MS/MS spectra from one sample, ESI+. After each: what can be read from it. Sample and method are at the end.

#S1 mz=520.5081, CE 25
81.0702 (6) C6H9+
83.0857 (8) C6H11+
89.0601 (9)
95.0857 (7) C7H11+
104.1071 (17)
121.1010 (6) C9H13+
135.1167 (7) C10H15+
184.0733 (18)
264.2681 (70) C18H34N+
280.2626 (36)
282.2781 (11)
453.2350 (21)
502.4972 (100) C34H64NO+ loss of H2O
520.5082 (81) C34H66NO2+ precursor
Annotation?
[M+H-H2O]+ of Cer 18:1;O2/16:0, C34H67NO3 (rule-based lipid annotation). Double-bond positions are not determined. Eluted at 2.1 min.

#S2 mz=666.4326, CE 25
184.0729 (100) C5H15NO4P+
666.4323 (11) C33H65NO10P+ precursor
Which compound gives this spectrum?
The ion is C33H65NO10P+. Likely class: Glycerophospholipids. Confidence 0.95. Eluted at 2.1 min.

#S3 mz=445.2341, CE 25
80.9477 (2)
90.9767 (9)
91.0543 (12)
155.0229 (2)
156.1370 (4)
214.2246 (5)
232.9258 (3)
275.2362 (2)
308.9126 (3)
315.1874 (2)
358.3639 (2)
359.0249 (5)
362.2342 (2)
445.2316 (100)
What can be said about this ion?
Unassigned. Eluted at 2.1 min.

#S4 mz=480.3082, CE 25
86.0968 (25) C5H12N+
104.1071 (100) C5H14NO+
124.9998 (8) C2H6O4P+
181.0257 (21) C5H10O5P+
184.0730 (26) C5H15NO4P+
240.0991 (27) C8H19NO5P+
339.2888 (23) C21H39O3+ loss of C2H8NO4P
What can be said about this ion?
The ion is C23H47NO7P+. Confidence 1.00. Eluted at 2.1 min.

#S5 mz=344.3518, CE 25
88.0761 (3)
89.0597 (1)
90.9768 (1)
106.0866 (1)
133.0854 (1)
170.9575 (1)
214.1342 (1)
283.2611 (1)
326.3419 (1) C21H44NO+ loss of H2O
327.2018 (1)
344.3516 (100) C21H46NO2+ precursor
Best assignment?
The ion is C21H46NO2+. Confidence 0.99. Eluted at 2.2 min.

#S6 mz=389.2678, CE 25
111.1170 (8) C8H15+
149.0231 (100) C8H5O3+
167.0336 (27) C8H7O4+
Which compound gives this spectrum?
The ion is C24H37O4+. Likely class: Benzene and substituted derivatives. Confidence 0.99. Eluted at 2.2 min.

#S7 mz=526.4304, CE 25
89.0601 (83)
133.0858 (100)
177.1118 (37)
221.1379 (6)
239.1490 (6) C10H23O6+
256.2628 (8) C16H34NO+
283.1743 (7)
327.2007 (83) C14H31O8+ loss of C13H29N
341.3049 (11)
What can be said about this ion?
C27H60NO8+; most likely C27H56O8 as [M+NH4]+. No structure assigned. Likely class: Organooxygen compounds. Confidence 0.98. Eluted at 2.2 min.
Ranked candidates for C27H56O8 [M+NH4]+: CCCCCCCCCCCCCOCCOCCOCCOCCOCCOCCOCCO: 0.19; CCCCCCCCCCCC(C)OCCOCCOCCOCCOCCOCCOCCO (in silico): 0.10; not listed: 0.71

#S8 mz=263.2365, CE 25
81.0703 (17) C6H9+ loss of C12H22O
95.0858 (22) C7H11+ loss of C11H20O
109.1013 (18) C8H13+ loss of C10H18O
121.1012 (6) C9H13+ loss of C9H18O
123.1169 (12) C9H15+ loss of C9H16O
133.1011 (6) C10H13+ loss of C8H18O
135.1167 (5) C10H15+ loss of C8H16O
137.1324 (7) C10H17+ loss of C8H14O
147.1165 (5) C11H15+ loss of C7H16O
149.1322 (5) C11H17+ loss of C7H14O
161.1322 (6) C12H17+ loss of C6H14O
163.1479 (5) C12H19+ loss of C6H12O
245.2261 (23) C18H29+ loss of H2O
263.2364 (100) C18H31O+ precursor
Annotation?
The ion is C18H31O+. Likely class: Fatty Acyls. Confidence 1.00. Eluted at 2.2 min.

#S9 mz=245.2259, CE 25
81.0702 (4) C6H9+ loss of C12H20
95.0858 (4) C7H11+ loss of C11H18
107.0856 (3) C8H11+ loss of C10H18
119.0855 (4) C9H11+ loss of C9H18
121.1011 (6) C9H13+ loss of C9H16
133.1011 (8) C10H13+ loss of C8H16
135.1167 (4) C10H15+ loss of C8H14
147.1166 (9) C11H15+ loss of C7H14
149.1323 (5) C11H17+ loss of C7H12
161.1322 (10) C12H17+ loss of C6H12
163.1479 (6) C12H19+ loss of C6H10
175.1478 (7) C13H19+ loss of C5H10
189.1634 (4) C14H21+ loss of C4H8
245.2258 (100) C18H29+ precursor
Annotation?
The ion is C18H29+. Possibly formed in the source. Confidence 1.00. Eluted at 2.2 min.

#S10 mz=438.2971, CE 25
133.0857 (4)
239.1485 (7)
266.2836 (100) C18H36N+ loss of C3H9O6P
284.2942 (52) C18H38NO+ loss of C3H7O5P
364.2601 (11)
420.2864 (35) C21H43NO5P+ loss of H2O
438.2972 (43) C21H45NO6P+ precursor
Which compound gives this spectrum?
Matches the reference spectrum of LPE O-16:1: C21H44NO6P, ion [M+H]+. Belongs to ether lysophosphatidylethanolamine. Eluted at 2.2 min.

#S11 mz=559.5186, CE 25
81.0702 (22) C6H9+
95.0859 (23) C7H11+
97.1012 (15) C7H13+
109.1013 (23) C8H13+
121.1011 (14) C9H13+
123.1168 (18) C9H15+
133.1012 (13) C10H13+
149.1325 (16) C11H17+
165.1629 (16)
179.1791 (18) C13H23+
245.2257 (70) C18H29+
263.2364 (100) C18H31O+
280.2627 (58)
429.2591 (15)
Annotation?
The ion is C36H67N2O2+. Confidence 0.97. Eluted at 2.2 min.

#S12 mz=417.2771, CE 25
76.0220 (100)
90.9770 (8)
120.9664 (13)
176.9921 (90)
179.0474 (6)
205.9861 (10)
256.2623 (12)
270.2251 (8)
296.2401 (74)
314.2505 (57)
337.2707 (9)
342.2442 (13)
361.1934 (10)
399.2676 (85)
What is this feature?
No confident match or formula. Eluted at 2.3 min.

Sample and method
Species: Homo sapiens
Acquired on: ABI Sciex 6600 TripleTOF
Strain: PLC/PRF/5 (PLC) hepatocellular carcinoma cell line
Material: Cultured cells
Genotype: circLARP2 knockout
Sample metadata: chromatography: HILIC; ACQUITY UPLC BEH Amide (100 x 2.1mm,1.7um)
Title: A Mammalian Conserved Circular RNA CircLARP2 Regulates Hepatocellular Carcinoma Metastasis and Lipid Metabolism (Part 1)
